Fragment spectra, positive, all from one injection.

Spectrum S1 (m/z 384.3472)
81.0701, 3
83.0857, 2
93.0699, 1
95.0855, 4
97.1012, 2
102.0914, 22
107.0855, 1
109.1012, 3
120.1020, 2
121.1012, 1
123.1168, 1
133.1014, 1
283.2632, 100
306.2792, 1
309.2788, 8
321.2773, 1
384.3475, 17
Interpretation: Tentative composition C23H46NO3+. (p = 0.85). RT = 611 s.
Peak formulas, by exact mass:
m/z 102.0914 C5H12NO+
m/z 283.2632 C18H35O2+ (loss of C5H11NO)
m/z 309.2788 C20H37O2+ (loss of C3H9NO)
m/z 384.3475 C23H46NO3+ (precursor)
Chance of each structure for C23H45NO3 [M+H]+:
2-[2-hydroxyethyl(methyl)amino]ethyl (Z)-octadec-9-enoate, CCCCCCCCC=CCCCCCCCC(=O)OCCN(C)CCO (0.10)
Serinolamide A, CCCCCCCCCCCCCC=CCCC(=O)N(C)C(CO)COC (0.03)
none of these (0.87)

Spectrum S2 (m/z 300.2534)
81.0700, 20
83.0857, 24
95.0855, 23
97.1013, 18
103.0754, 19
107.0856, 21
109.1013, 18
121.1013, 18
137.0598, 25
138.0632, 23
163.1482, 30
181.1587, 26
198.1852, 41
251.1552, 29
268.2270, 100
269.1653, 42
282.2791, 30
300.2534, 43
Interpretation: Ion formula C17H34NO3+; adduct and structure open. (p = 0.99). RT = 609 s.
Peak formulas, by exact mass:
m/z 81.0700 C6H9+
m/z 83.0857 C6H11+
m/z 95.0855 C7H11+
m/z 97.1013 C7H13+
m/z 103.0754 C5H11O2+ (loss of C12H23NO)
m/z 107.0856 C8H11+ (loss of C9H23NO3)
m/z 109.1013 C8H13+ (loss of C9H21NO3)
m/z 121.1013 C9H13+ (loss of C8H21NO3)
m/z 137.0598 C8H9O2+ (loss of C9H25NO)
m/z 163.1482 C12H19+ (loss of C5H15NO3)
m/z 181.1587 C12H21O+ (loss of C5H13NO2)
m/z 198.1852 C12H24NO+ (loss of C5H10O2)
m/z 268.2270 C16H30NO2+ (loss of CH4O)
m/z 300.2534 C17H34NO3+ (precursor)

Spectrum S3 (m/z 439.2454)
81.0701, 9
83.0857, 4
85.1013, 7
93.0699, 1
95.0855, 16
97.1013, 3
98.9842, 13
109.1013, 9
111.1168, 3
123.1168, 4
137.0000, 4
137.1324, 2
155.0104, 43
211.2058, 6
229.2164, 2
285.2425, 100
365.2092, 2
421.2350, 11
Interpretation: Ion formula C20H40O8P+; adduct and structure open. Likely class: Glycerophospholipids. (p = 0.97). RT = 612 s.
Peak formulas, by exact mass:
m/z 81.0701 C6H9+
m/z 85.1013 C6H13+
m/z 95.0855 C7H11+
m/z 98.9842 H4O4P+
m/z 109.1013 C8H13+
m/z 123.1168 C9H15+
m/z 137.0000 C3H6O4P+
m/z 155.0104 C3H8O5P+
m/z 211.2058 C14H27O+
m/z 285.2425 C17H33O3+ (loss of C3H7O5P)
m/z 421.2350 C20H38O7P+ (loss of H2O)

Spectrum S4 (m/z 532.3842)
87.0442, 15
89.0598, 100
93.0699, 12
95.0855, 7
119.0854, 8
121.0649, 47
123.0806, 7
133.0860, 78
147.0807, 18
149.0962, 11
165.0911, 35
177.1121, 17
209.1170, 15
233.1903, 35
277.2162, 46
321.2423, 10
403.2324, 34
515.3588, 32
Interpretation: Ion formula C28H54NO8+; adduct and structure open. (p = 1.00). RT = 618 s.
Peak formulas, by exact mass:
m/z 87.0442 C4H7O2+
m/z 93.0699 C7H9+
m/z 95.0855 C7H11+
m/z 119.0854 C9H11+
m/z 121.0649 C8H9O+
m/z 123.0806 C8H11O+
m/z 147.0807 C10H11O+
m/z 149.0962 C10H13O+
m/z 165.0911 C10H13O2+
m/z 209.1170 C12H17O3+
m/z 233.1903 C16H25O+
m/z 277.2162 C18H29O2+
m/z 403.2324 C20H35O8+ (loss of C8H19N)
m/z 515.3588 C28H51O8+ (loss of NH3)

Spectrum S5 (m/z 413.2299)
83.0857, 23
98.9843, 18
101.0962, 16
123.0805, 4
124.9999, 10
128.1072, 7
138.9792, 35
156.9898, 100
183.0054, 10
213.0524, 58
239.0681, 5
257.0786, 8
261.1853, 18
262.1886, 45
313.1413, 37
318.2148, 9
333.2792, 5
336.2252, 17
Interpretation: Likely formula C18H37O8P ([M+H]+, ion C18H38O8P+). (p = 0.92). RT = 619 s.
Peak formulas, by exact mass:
m/z 83.0857 C6H11+
m/z 98.9843 H4O4P+
m/z 101.0962 C6H13O+
m/z 123.0805 C8H11O+
m/z 124.9999 C2H6O4P+
m/z 138.9792 C2H4O5P+
m/z 156.9898 C2H6O6P+
m/z 183.0054 C4H8O6P+
m/z 213.0524 C6H14O6P+
m/z 239.0681 C8H16O6P+ (loss of C10H22O2)
m/z 257.0786 C8H18O7P+ (loss of C10H20O)
m/z 261.1853 C17H25O2+ (loss of CH13O6P)
m/z 313.1413 C12H26O7P+ (loss of C6H12O)
Chance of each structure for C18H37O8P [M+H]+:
CCCCOCCOP(=O)(OCCOCCCC)OCC(=O)OCCCC (in silico) (0.17)
none of these (0.83)

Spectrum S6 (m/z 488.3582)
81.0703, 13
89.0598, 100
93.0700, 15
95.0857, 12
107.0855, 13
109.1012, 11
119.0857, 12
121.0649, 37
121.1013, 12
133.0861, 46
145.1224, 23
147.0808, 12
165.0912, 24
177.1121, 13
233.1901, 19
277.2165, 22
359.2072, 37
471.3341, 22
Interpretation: Ion formula C26H50NO7+; adduct and structure open. Likely class: Benzene and substituted derivatives. (p = 1.00). RT = 620 s.
Peak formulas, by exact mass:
m/z 81.0703 C6H9+
m/z 93.0700 C7H9+
m/z 95.0857 C7H11+
m/z 107.0855 C8H11+
m/z 109.1012 C8H13+
m/z 119.0857 C9H11+
m/z 121.0649 C8H9O+
m/z 121.1013 C9H13+
m/z 145.1224 C8H17O2+
m/z 147.0808 C10H11O+
m/z 165.0912 C10H13O2+
m/z 233.1901 C16H25O+
m/z 359.2072 C18H31O7+ (loss of C8H19N)

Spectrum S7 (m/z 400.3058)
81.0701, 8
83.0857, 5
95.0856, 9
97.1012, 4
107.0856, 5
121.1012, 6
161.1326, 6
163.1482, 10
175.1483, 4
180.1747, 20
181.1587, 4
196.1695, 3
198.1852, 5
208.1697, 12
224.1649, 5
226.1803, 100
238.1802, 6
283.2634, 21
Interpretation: Tentative composition C22H42NO5+. (p = 0.84). RT = 607 s.
Peak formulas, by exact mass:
m/z 81.0701 C6H9+
m/z 83.0857 C6H11+
m/z 95.0856 C7H11+
m/z 107.0856 C8H11+
m/z 121.1012 C9H13+
m/z 161.1326 C12H17+
m/z 163.1482 C12H19+
m/z 175.1483 C13H19+
m/z 180.1747 C12H22N+
m/z 198.1852 C12H24NO+
m/z 208.1697 C13H22NO+ (loss of C9H20O4)
m/z 224.1649 C13H22NO2+ (loss of C9H20O3)
m/z 226.1803 C13H24NO2+ (loss of C9H18O3)
m/z 238.1802 C14H24NO2+ (loss of C8H18O3)
m/z 283.2634 C18H35O2+ (loss of C4H7NO3)

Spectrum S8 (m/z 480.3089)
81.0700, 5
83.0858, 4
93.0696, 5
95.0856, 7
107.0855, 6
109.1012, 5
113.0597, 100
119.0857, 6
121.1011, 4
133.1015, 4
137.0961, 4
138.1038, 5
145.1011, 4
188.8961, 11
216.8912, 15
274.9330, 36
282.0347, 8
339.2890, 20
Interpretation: Ion formula C23H47NO7P+; adduct and structure open. Likely class: Glycerophospholipids. (p = 0.99). RT = 609 s.
Peak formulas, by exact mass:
m/z 81.0700 C6H9+
m/z 93.0696 C7H9+
m/z 95.0856 C7H11+
m/z 107.0855 C8H11+
m/z 109.1012 C8H13+
m/z 113.0597 C6H9O2+
m/z 119.0857 C9H11+
m/z 133.1015 C10H13+
m/z 339.2890 C21H39O3+ (loss of C2H8NO4P)

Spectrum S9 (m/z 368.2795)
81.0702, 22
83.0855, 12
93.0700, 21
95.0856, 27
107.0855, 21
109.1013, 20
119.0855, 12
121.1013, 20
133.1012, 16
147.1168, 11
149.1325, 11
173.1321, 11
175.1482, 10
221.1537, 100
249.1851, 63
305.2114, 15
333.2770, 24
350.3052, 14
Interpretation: Likely formula C21H34O4 ([M+NH4]+, ion C21H38NO4+). (p = 0.94). RT = 615 s.
Peak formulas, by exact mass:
m/z 81.0702 C6H9+
m/z 83.0855 C6H11+
m/z 93.0700 C7H9+
m/z 95.0856 C7H11+
m/z 107.0855 C8H11+
m/z 109.1013 C8H13+
m/z 119.0855 C9H11+
m/z 121.1013 C9H13+
m/z 133.1012 C10H13+
m/z 147.1168 C11H15+
m/z 149.1325 C11H17+
m/z 173.1321 C13H17+ (loss of C8H21NO4)
m/z 175.1482 C13H19+ (loss of C8H19NO4)
m/z 221.1537 C14H21O2+ (loss of C7H17NO2)
m/z 249.1851 C16H25O2+ (loss of C5H13NO2)
m/z 305.2114 C19H29O3+ (loss of C2H9NO)

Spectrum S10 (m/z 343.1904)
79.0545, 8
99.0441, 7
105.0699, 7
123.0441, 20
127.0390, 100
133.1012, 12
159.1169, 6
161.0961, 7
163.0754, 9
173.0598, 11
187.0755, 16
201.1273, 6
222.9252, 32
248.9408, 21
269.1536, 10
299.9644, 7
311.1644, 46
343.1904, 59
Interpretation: Ion formula C21H27O4+; adduct and structure open. (p = 0.99). RT = 615 s.
Peak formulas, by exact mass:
m/z 79.0545 C6H7+
m/z 99.0441 C5H7O2+
m/z 105.0699 C8H9+
m/z 123.0441 C7H7O2+
m/z 127.0390 C6H7O3+
m/z 133.1012 C10H13+
m/z 159.1169 C12H15+ (loss of C9H12O4)
m/z 161.0961 C11H13O+ (loss of C10H14O3)
m/z 163.0754 C10H11O2+ (loss of C11H16O2)
m/z 173.0598 C11H9O2+ (loss of C10H18O2)
m/z 187.0755 C12H11O2+ (loss of C9H16O2)
m/z 201.1273 C14H17O+ (loss of C7H10O3)
m/z 269.1536 C18H21O2+ (loss of C3H6O2)
m/z 311.1644 C20H23O3+ (loss of CH4O)
m/z 343.1904 C21H27O4+ (precursor)

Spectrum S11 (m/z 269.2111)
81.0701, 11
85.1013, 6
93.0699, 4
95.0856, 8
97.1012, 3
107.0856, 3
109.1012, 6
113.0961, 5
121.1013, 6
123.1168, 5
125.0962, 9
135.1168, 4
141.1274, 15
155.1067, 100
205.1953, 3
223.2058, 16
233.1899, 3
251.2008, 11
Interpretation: Ion formula C16H29O3+; adduct and structure open. (p = 0.99). RT = 604 s.
Peak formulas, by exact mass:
m/z 81.0701 C6H9+ (loss of C10H20O3)
m/z 85.1013 C6H13+ (loss of C10H16O3)
m/z 95.0856 C7H11+ (loss of C9H18O3)
m/z 109.1012 C8H13+ (loss of C8H16O3)
m/z 113.0961 C7H13O+ (loss of C9H16O2)
m/z 121.1013 C9H13+ (loss of C7H16O3)
m/z 123.1168 C9H15+ (loss of C7H14O3)
m/z 125.0962 C8H13O+ (loss of C8H16O2)
m/z 141.1274 C9H17O+ (loss of C7H12O2)
m/z 155.1067 C9H15O2+ (loss of C7H14O)
m/z 223.2058 C15H27O+ (loss of CH2O2)
m/z 251.2008 C16H27O2+ (loss of H2O)

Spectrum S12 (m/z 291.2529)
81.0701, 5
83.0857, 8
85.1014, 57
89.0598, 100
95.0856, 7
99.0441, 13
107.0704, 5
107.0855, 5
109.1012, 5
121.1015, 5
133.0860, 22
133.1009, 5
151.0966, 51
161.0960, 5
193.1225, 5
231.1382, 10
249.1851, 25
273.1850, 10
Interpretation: Likely formula C16H34O4 ([M+H]+, ion C16H35O4+). Likely class: Organooxygen compounds. (p = 0.92). RT = 603 s.
Peak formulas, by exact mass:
m/z 81.0701 C6H9+
m/z 83.0857 C6H11+
m/z 85.1014 C6H13+
m/z 95.0856 C7H11+ (loss of C9H24O4)
m/z 99.0441 C5H7O2+ (loss of C11H28O2)
m/z 107.0704 C4H11O3+ (loss of C12H24O)
m/z 107.0855 C8H11+ (loss of C8H24O4)
m/z 109.1012 C8H13+ (loss of C8H22O4)
m/z 121.1015 C9H13+ (loss of C7H22O4)
m/z 133.1009 C10H13+ (loss of C6H22O4)
m/z 151.0966 C6H15O4+ (loss of C10H20)
Chance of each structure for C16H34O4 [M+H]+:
2-[2-(2-decoxyethoxy)ethoxy]ethanol, CCCCCCCCCCOCCOCCOCCO (0.30)
2-[2-[2-(8-methylnonoxy)ethoxy]ethoxy]ethanol, CC(C)CCCCCCCOCCOCCOCCO (0.16)
2-[2-[2-(7-methylnonoxy)ethoxy]ethoxy]ethanol, CCC(C)CCCCCCOCCOCCOCCO (0.06)
2-[2-[2-(3-methylnonoxy)ethoxy]ethoxy]ethanol, CCCCCCC(C)CCOCCOCCOCCO (0.06)
none of these (0.42)

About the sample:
Source given for the study: Ocean Environmental Samples
MS platform: Q Exactive
Method: Q Exactive LC-MS
Project: 220420 PlumesBlooms EnvMetabOrbi
